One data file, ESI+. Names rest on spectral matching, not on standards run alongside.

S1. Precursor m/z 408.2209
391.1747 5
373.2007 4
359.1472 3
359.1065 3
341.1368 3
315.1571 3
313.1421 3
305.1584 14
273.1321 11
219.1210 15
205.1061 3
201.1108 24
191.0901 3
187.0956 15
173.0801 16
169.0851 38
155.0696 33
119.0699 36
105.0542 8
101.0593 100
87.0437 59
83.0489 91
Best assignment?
Ion C18H34NO9+, likely [M+NH4]+ of C18H30O9; structure open. Class: Carboxylic acids and derivatives. Confidence 0.99. It comes off at 8.2 min.
Assigned peaks: 305.1584 C14H25O7+; 273.1321 C13H21O6+; 219.1210 C10H19O5+; 201.1108 C10H17O4+; 187.0956 C9H15O4+; 173.0801 C8H13O4+; 169.0851 C9H13O3+; 155.0696 C8H11O3+; 119.0699 C5H11O3+; 105.0542 C4H9O3+; 101.0593 C5H9O2+; 87.0437 C4H7O2+; 83.0489 C5H7O+

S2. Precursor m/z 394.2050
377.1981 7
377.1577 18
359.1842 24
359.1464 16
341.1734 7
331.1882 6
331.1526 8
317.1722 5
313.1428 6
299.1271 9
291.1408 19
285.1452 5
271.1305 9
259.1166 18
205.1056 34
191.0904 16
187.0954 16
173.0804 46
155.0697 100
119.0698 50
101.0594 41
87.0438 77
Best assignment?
Ion C17H32NO9+, likely [M+NH4]+ of C17H28O9; structure open. Class: Carboxylic acids and derivatives. Confidence 0.99. It comes off at 7.5 min.
Assigned peaks: 259.1166 C12H19O6+; 205.1056 C9H17O5+; 191.0904 C8H15O5+; 187.0954 C9H15O4+; 173.0804 C8H13O4+; 155.0697 C8H11O3+; 119.0698 C5H11O3+; 101.0594 C5H9O2+; 87.0438 C4H7O2+

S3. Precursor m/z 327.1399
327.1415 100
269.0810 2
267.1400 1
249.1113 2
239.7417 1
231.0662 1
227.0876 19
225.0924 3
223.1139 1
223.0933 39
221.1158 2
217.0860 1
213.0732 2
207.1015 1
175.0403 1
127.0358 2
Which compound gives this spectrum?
Ion C14H24NaO7+, likely [M+Na]+ of C14H24O7; structure open. Confidence 0.93. It comes off at 7.0 min.
Structure candidates for C14H24O7 [M+Na]+, most likely first: CCOC(=O)CC(C)OC(=O)CC(C)OC(=O)CC(C)O, p=0.23; 6-[4-(4-hydroxybutanoyloxy)butanoyloxy]hexanoic acid, O=C(O)CCCCCOC(=O)CCCOC(=O)CCCO, p=0.03; none of these, p=0.74
Assigned peaks: 327.1415 C14H24NaO7+ (precursor); 249.1113 C14H17O4+ loss of H7NaO3; 227.0876 C9H16NaO5+; 223.0933 C10H16NaO4+; 221.1158 C13H17O3+; 213.0732 C8H14NaO5+; 127.0358 C4H8NaO3+

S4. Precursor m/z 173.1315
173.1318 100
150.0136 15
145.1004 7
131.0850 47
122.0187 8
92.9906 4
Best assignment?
Ion formula C13H17+; adduct and structure open. Confidence 0.99. It comes off at 9.1 min.
Assigned peaks: 173.1318 C13H17+ (precursor); 145.1004 C11H13+ loss of C2H4; 131.0850 C10H11+ loss of C3H6

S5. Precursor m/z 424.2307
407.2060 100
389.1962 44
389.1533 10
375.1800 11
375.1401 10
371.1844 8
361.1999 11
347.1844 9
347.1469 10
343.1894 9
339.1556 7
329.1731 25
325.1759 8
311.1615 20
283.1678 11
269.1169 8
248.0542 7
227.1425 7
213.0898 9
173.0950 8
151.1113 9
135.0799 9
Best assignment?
Ion C22H34NO7+, likely [M+NH4]+ of C22H30O7; structure open. Confidence 0.99. It comes off at 7.6 min.
Assigned peaks: 407.2060 C22H31O7+ loss of NH3; 371.1844 C22H27O5+ loss of 2 H2O + NH3; 361.1999 C21H29O5+ loss of CH5NO2; 347.1844 C20H27O5+ loss of C2H7NO2; 347.1469 C19H23O6+ loss of C3H11NO; 343.1894 C21H27O4+ loss of CH7NO3; 329.1731 C20H25O4+ loss of C2H9NO3; 283.1678 C19H23O2+; 227.1425 C16H19O+; 213.0898 C14H13O2+; 173.0950 C12H13O+; 151.1113 C10H15O+; 135.0799 C9H11O+

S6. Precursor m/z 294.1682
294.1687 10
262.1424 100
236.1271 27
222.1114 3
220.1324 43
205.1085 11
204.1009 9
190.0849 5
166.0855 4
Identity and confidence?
Ion formula C16H24NO4+; adduct and structure open. Confidence 0.98. It comes off at 7.9 min.
Assigned peaks: 294.1687 C16H24NO4+ (precursor); 262.1424 C15H20NO3+ loss of CH4O; 236.1271 C13H18NO3+ loss of C3H6O; 220.1324 C13H18NO2+ loss of C3H6O2; 205.1085 C12H15NO2+•; 204.1009 C12H14NO2+ loss of C4H10O2; 190.0849 C11H12NO2+

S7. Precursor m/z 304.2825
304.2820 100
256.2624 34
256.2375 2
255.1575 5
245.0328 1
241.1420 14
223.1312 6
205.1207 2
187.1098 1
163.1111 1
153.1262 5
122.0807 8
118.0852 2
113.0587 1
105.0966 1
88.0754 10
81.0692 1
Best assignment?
Ion formula C17H38NO3+; adduct and structure open. Confidence 0.95. It comes off at 9.5 min.
Structure candidates for C17H37NO3 [M+H]+, most likely first: N,N-bis(2-hydroxyethyl)tridecan-1-amine oxide, CCCCCCCCCCCCC[N+]([O-])(CCO)CCO, p=0.39; none of these, p=0.61
Assigned peaks: 304.2820 C17H38NO3+ (precursor); 256.2624 C16H34NO+ loss of CH4O2; 153.1262 C10H17O+; 122.0807 C4H12NO3+; 118.0852 C5H12NO2+; 88.0754 C4H10NO+

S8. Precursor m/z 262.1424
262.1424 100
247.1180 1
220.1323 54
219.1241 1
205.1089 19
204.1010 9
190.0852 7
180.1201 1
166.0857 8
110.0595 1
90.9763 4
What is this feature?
Ion formula C15H20NO3+; adduct and structure open. Confidence 0.99. It comes off at 9.2 min.
Assigned peaks: 262.1424 C15H20NO3+ (precursor); 220.1323 C13H18NO2+ loss of C2H2O; 205.1089 C12H15NO2+•; 204.1010 C12H14NO2+ loss of C3H6O; 190.0852 C11H12NO2+ loss of C4H8O; 166.0857 C9H12NO2+ loss of C6H8O

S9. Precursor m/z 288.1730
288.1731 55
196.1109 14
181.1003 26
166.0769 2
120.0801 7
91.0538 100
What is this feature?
[M+H]+ of Tribenzylamine (C21H21N); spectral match. c1ccc(CN(Cc2ccccc2)Cc2ccccc2)cc1. (Benzenoids / Benzene and substituted derivatives). It comes off at 7.8 min.
Assigned peaks: 288.1731 C21H22N+ (precursor); 196.1109 C14H14N+ from *N(Cc1ccccc1)Cc1ccccc1; 181.1003 C14H13+; 120.0801 C8H10N+; 91.0538 C7H7+ benzyl/tropylium

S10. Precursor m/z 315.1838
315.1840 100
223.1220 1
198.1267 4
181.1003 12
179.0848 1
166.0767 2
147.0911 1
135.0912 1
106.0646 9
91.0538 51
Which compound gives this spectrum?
Ion formula C22H23N2+; adduct and structure open. Class: Benzene and substituted derivatives. Confidence 1.00. It comes off at 8.0 min.
Assigned peaks: 315.1840 C22H23N2+ (precursor); 198.1267 C14H16N+; 181.1003 C14H13+; 106.0646 C7H8N+; 91.0538 C7H7+

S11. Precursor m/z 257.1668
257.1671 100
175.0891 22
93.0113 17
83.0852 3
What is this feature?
Ion C13H25N2OS+, likely [M+H]+ of C13H24N2OS; structure open. Confidence 0.98. It comes off at 7.0 min.
Assigned peaks: 257.1671 C13H25N2OS+ (precursor); 175.0891 C7H15N2OS+ loss of C6H10; 83.0852 C6H11+

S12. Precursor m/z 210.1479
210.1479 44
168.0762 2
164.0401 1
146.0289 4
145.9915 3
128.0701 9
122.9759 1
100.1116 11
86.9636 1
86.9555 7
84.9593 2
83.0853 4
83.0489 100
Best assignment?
Ion formula C12H20NO2+; adduct and structure open. Confidence 1.00. It comes off at 8.3 min.
Assigned peaks: 210.1479 C12H20NO2+ (precursor); 128.0701 C6H10NO2+ loss of C6H10; 100.1116 C6H14N+; 83.0489 C5H7O+

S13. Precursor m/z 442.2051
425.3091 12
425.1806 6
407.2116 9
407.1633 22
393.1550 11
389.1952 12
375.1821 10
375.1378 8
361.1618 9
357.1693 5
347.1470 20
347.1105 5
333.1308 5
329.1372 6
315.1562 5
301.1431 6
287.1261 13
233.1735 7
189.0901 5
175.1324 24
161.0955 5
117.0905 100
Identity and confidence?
Ion C21H32NO9+, likely [M+NH4]+ of C21H28O9; structure open. Confidence 0.93. It comes off at 6.9 min.
Assigned peaks: 361.1618 C20H25O6+ loss of CH7NO3; 347.1470 C19H23O6+ loss of C2H9NO3; 347.1105 C18H19O7+ loss of C3H13NO2; 333.1308 C18H21O6+; 329.1372 C19H21O5+; 301.1431 C18H21O4+; 233.1735 C12H25O4+; 189.0901 C12H13O2+; 175.1324 C9H19O3+; 161.0955 C11H13O+; 117.0905 C6H13O2+

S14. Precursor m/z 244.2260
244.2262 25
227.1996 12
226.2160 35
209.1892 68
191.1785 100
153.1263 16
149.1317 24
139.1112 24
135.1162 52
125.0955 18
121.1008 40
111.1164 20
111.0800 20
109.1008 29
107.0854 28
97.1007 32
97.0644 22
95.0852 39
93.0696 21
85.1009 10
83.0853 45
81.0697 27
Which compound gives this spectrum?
Ion formula C14H30NO2+; adduct and structure open. Confidence 1.00. It comes off at 8.3 min.
Assigned peaks: 244.2262 C14H30NO2+ (precursor); 227.1996 C14H27O2+ loss of NH3; 226.2160 C14H28NO+ loss of H2O; 209.1892 C14H25O+ loss of H2O + NH3; 191.1785 C14H23+ loss of 2 H2O + NH3; 149.1317 C11H17+ loss of C3H13NO2; 125.0955 C8H13O+; 121.1008 C9H13+; 111.1164 C8H15+; 111.0800 C7H11O+; 109.1008 C8H13+; 107.0854 C8H11+; 97.1007 C7H13+; 97.0644 C6H9O+; 95.0852 C7H11+; 93.0696 C7H9+; 85.1009 C6H13+; 83.0853 C6H11+; 81.0697 C6H9+

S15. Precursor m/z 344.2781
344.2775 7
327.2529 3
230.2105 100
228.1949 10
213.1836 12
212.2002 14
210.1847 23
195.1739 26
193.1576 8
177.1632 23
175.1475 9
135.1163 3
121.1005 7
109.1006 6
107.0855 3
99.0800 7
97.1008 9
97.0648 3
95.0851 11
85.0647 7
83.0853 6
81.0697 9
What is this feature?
Ion formula C19H38NO4+; adduct and structure open. Confidence 0.96. It comes off at 9.2 min.
Assigned peaks: 344.2775 C19H38NO4+ (precursor); 230.2105 C13H28NO2+; 228.1949 C13H26NO2+; 213.1836 C13H25O2+; 212.2002 C13H26NO+; 210.1847 C13H24NO+; 195.1739 C13H23O+; 177.1632 C13H21+; 175.1475 C13H19+; 121.1005 C9H13+; 109.1006 C8H13+; 99.0800 C6H11O+; 97.1008 C7H13+; 95.0851 C7H11+; 85.0647 C5H9O+; 83.0853 C6H11+; 81.0697 C6H9+

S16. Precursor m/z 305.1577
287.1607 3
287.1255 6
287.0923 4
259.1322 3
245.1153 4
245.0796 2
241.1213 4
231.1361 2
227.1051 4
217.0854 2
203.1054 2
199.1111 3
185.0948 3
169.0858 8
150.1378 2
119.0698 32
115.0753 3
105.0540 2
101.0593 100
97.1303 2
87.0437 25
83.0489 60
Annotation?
Ion C14H25O7+, likely [M+H]+ of C14H24O7; structure open. Confidence 0.97. It comes off at 7.1 min.
Assigned peaks: 169.0858 C9H13O3+; 119.0698 C5H11O3+; 101.0593 C5H9O2+; 87.0437 C4H7O2+; 83.0489 C5H7O+

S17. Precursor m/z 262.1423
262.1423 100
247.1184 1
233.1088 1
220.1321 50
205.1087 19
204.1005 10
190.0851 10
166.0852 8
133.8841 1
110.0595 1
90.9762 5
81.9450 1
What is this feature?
Ion C15H20NO3+, likely [M+H]+ of C15H19NO3; structure open. Confidence 0.73. It comes off at 9.5 min.
Assigned peaks: 262.1423 C15H20NO3+ (precursor); 220.1321 C13H18NO2+ loss of C2H2O; 205.1087 C12H15NO2+•; 204.1005 C12H14NO2+ loss of C3H6O; 190.0851 C11H12NO2+ loss of C4H8O; 166.0852 C9H12NO2+ loss of C6H8O

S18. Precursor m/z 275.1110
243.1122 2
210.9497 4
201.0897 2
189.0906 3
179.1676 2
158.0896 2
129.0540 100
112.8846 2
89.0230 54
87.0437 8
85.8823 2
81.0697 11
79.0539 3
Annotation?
Best ion formula, uncertain: C12H19O7+. This ion alone may not settle the call. Confidence 0.75. It comes off at 8.5 min.
Assigned peaks: 129.0540 C6H9O3+; 89.0230 C3H5O3+; 87.0437 C4H7O2+; 81.0697 C6H9+

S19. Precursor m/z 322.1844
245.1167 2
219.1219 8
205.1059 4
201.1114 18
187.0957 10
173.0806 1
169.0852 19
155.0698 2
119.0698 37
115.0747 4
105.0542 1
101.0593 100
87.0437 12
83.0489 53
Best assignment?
Ion formula C14H28NO7+; adduct and structure open. Confidence 1.00. It comes off at 7.1 min.
Assigned peaks: 219.1219 C10H19O5+; 201.1114 C10H17O4+; 187.0957 C9H15O4+; 169.0852 C9H13O3+; 119.0698 C5H11O3+; 101.0593 C5H9O2+; 87.0437 C4H7O2+; 83.0489 C5H7O+

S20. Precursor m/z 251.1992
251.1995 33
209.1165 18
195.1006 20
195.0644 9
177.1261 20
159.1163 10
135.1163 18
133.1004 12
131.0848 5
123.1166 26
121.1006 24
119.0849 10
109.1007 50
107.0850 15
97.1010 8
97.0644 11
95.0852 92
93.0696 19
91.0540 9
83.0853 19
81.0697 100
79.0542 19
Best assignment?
Ion formula C16H27O2+; adduct and structure open. Confidence 1.00. It comes off at 9.7 min.
Assigned peaks: 251.1995 C16H27O2+ (precursor); 177.1261 C12H17O+ loss of C4H10O; 135.1163 C10H15+; 133.1004 C10H13+; 131.0848 C10H11+; 123.1166 C9H15+; 121.1006 C9H13+; 119.0849 C9H11+; 109.1007 C8H13+; 107.0850 C8H11+; 97.1010 C7H13+; 97.0644 C6H9O+; 95.0852 C7H11+; 93.0696 C7H9+; 91.0540 C7H7+; 83.0853 C6H11+; 81.0697 C6H9+; 79.0542 C6H7+

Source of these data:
Source given for the study: environmental samples
Instrument: Q Exactive
Sample metadata: setting: Amazon rain-forest soil; extract: solid phase extraction (PPL), methanol; material: soil dissolved organic matter; method: C18 reverse phase, positive mode, Q Exactive
Study: Soil DOM
